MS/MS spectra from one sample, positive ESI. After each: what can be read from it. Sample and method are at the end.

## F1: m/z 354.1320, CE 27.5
293.103, 5
296.092, 15 (C17H14NO4+ loss of C3H6O)
306.076, 3
321.099, 19 (C19H15NO4+•)
324.087, 54 (C18H14NO5+ loss of C2H6)
339.110, 90 (C19H17NO5+•)
354.133, 100 (precursor)
Annotation: Ion formula C20H20NO5+; adduct and structure open. Confidence 1.00.

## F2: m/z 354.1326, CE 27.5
293.103, 4
296.092, 23 (C17H14NO4+ loss of C3H6O)
306.075, 4
321.099, 13 (C19H15NO4+•)
324.086, 86 (C18H14NO5+ loss of C2H6)
339.110, 100 (C19H17NO5+•)
354.133, 100 (precursor)
Annotation: Ion formula C20H20NO5+; adduct and structure open. Confidence 1.00.

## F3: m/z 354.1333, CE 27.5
67.055, 7 (C5H7+)
68.058, 2
79.055, 5 (C6H7+)
81.070, 9 (C6H9+)
82.074, 2
93.070, 7 (C7H9+)
95.086, 5 (C7H11+)
107.086, 4 (C8H11+)
108.089, 2
109.102, 2 (C8H13+)
121.101, 2 (C9H13+)
122.105, 2
131.086, 2
164.047, 21 (C9H8O3+•)
174.055, 9 (C10H8NO2+ loss of C10H12O3)
176.071, 57 (C10H10NO2+ loss of C10H10O3)
190.050, 6 (C10H8NO3+ loss of C10H12O2)
261.222, 2
262.225, 10
310.105, 2
324.087, 3 (C18H14NO5+ loss of C2H6)
338.101, 7
339.073, 2
339.110, 19 (C19H17NO5+•)
354.134, 100 (precursor)
Annotation: Ion formula C20H20NO5+; adduct and structure open. Confidence 0.99.

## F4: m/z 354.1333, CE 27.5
293.104, 9 (C18H15NO3+•)
296.091, 8 (C17H14NO4+ loss of C3H6O)
306.076, 5 (C18H12NO4+ loss of C2H8O)
310.108, 3
321.099, 28 (C19H15NO4+•)
324.086, 8 (C18H14NO5+ loss of C2H6)
339.110, 83 (C19H17NO5+•)
354.133, 100 (precursor)
Annotation: Ion formula C20H20NO5+; adduct and structure open. Confidence 1.00.

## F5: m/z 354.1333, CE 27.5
310.107, 10 (C18H16NO4+ loss of C2H4O)
321.100, 3
322.107, 3
324.086, 100 (C18H14NO5+ loss of C2H6)
339.110, 74 (C19H17NO5+•)
354.133, 92 (precursor)
Annotation: Ion formula C20H20NO5+; adduct and structure open. Confidence 1.00.

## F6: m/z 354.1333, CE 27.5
58.066, 5 (C3H8N+)
121.065, 7 (C8H9O+)
227.094, 4
259.083, 3
266.081, 4
267.089, 15 (C16H13NO3+•)
283.084, 8
288.085, 5
291.090, 3
293.105, 10 (C18H15NO3+•)
296.092, 9 (C17H14NO4+ loss of C3H6O)
306.076, 6 (C18H12NO4+ loss of C2H8O)
308.092, 4 (C18H14NO4+ loss of C2H6O)
310.108, 4 (C18H16NO4+ loss of C2H4O)
311.079, 45 (C17H13NO5+•)
321.100, 30 (C19H15NO4+•)
324.085, 10
326.102, 31 (C18H16NO5+ loss of C2H4)
336.088, 4
339.073, 30
339.110, 97 (C19H17NO5+•)
354.134, 100 (precursor)
Annotation: Ion formula C20H20NO5+; adduct and structure open. Confidence 0.96.

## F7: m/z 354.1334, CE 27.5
116.050, 4 (C8H6N+)
144.045, 11 (C9H6NO+)
146.060, 3
147.044, 9 (C9H7O2+)
174.055, 100 (C10H8NO2+ loss of C10H12O3)
179.070, 6 (C10H11O3+ loss of C10H9NO2)
308.092, 8 (C18H14NO4+ loss of C2H6O)
321.063, 4
322.107, 9 (C19H16NO4+ loss of CH4O)
323.115, 18 (C19H17NO4+•)
326.101, 8 (C18H16NO5+ loss of C2H4)
326.139, 5 (C19H20NO4+ loss of CO)
336.086, 6
339.074, 23
339.110, 4
354.134, 77 (precursor)
Annotation: Ion formula C20H20NO5+; adduct and structure open. Confidence 0.98.

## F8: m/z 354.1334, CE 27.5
293.104, 9
296.092, 7 (C17H14NO4+ loss of C3H6O)
306.075, 7
310.107, 3
321.099, 28 (C19H15NO4+•)
324.085, 9
339.110, 90 (C19H17NO5+•)
354.133, 100 (precursor)
Annotation: Ion formula C20H20NO5+; adduct and structure open. Confidence 1.00.

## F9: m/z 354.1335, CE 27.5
50.978, 1
214.086, 2 (C13H12NO2+ loss of C7H8O3)
278.081, 1 (C17H12NO3+ loss of C3H8O2)
279.089, 1
282.115, 1
293.106, 2
294.077, 1 (C17H12NO4+ loss of C3H8O)
294.112, 2 (C18H16NO3+ loss of C2H4O2)
307.084, 2
308.091, 8 (C18H14NO4+ loss of C2H6O)
308.128, 4 (C19H18NO3+ loss of CH2O2)
310.107, 15 (C18H16NO4+ loss of C2H4O)
311.115, 1
321.100, 4 (C19H15NO4+•)
322.107, 14 (C19H16NO4+ loss of CH4O)
323.115, 11 (C19H17NO4+•)
324.087, 4 (C18H14NO5+ loss of C2H6)
336.124, 22 (C20H18NO4+ loss of H2O)
337.130, 12 (C20H19NO4+•)
338.103, 11 (C19H16NO5+ loss of CH4)
339.072, 1
339.110, 21 (C19H17NO5+•)
354.134, 100 (precursor)
Annotation: Ion formula C20H20NO5+; adduct and structure open. Confidence 1.00.

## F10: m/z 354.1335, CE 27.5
310.106, 11
324.086, 100 (C18H14NO5+ loss of C2H6)
338.131, 4
339.110, 80 (C19H17NO5+•)
354.132, 97 (precursor)
Annotation: Ion formula C20H20NO5+; adduct and structure open. Confidence 1.00.

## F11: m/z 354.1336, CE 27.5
293.105, 9 (C18H15NO3+•)
296.091, 7 (C17H14NO4+ loss of C3H6O)
306.076, 4 (C18H12NO4+ loss of C2H8O)
310.108, 3
321.099, 27 (C19H15NO4+•)
324.087, 8 (C18H14NO5+ loss of C2H6)
339.110, 88 (C19H17NO5+•)
354.134, 100 (precursor)
Annotation: Ion formula C20H20NO5+; adduct and structure open. Confidence 1.00.

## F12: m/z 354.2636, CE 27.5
81.071, 12 (C6H9+)
93.070, 10 (C7H9+)
95.086, 14 (C7H11+)
105.070, 13 (C8H9+)
107.086, 19 (C8H11+)
109.101, 5 (C8H13+)
119.086, 10 (C9H11+)
121.102, 11 (C9H13+)
125.096, 15 (C8H13O+)
131.086, 15 (C10H11+)
133.101, 12 (C10H13+)
143.085, 6 (C11H11+)
145.101, 13 (C11H13+)
147.117, 15 (C11H15+)
157.101, 14 (C12H13+ loss of C8H23NO4)
159.116, 6 (C12H15+ loss of C8H21NO4)
171.116, 5 (C13H15+ loss of C7H21NO4)
173.133, 12 (C13H17+ loss of C7H19NO4)
183.117, 13 (C14H15+ loss of C6H21NO4)
185.133, 15 (C14H17+ loss of C6H19NO4)
195.117, 10
197.132, 29
199.148, 21
209.133, 11
223.148, 15 (C17H19+ loss of C3H17NO4)
225.164, 12 (C17H21+ loss of C3H15NO4)
253.195, 17 (C19H25+ loss of CH11NO4)
255.211, 5 (C19H27+ loss of CH9NO4)
265.195, 28 (C20H25+ loss of H11NO4)
283.206, 100 (C20H27O+ loss of H9NO3)
301.216, 28 (C20H29O2+ loss of 2 H2O + NH3)
319.226, 39 (C20H31O3+ loss of H2O + NH3)
320.093, 5
321.100, 5
336.086, 16
339.109, 5
Annotation: Ion C20H36NO4+, likely [M+NH4]+ of C20H32O4; structure open. Confidence 0.99.

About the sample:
Study organism: Coptis chinensis
Acquired on: Q Exactive
Dataset: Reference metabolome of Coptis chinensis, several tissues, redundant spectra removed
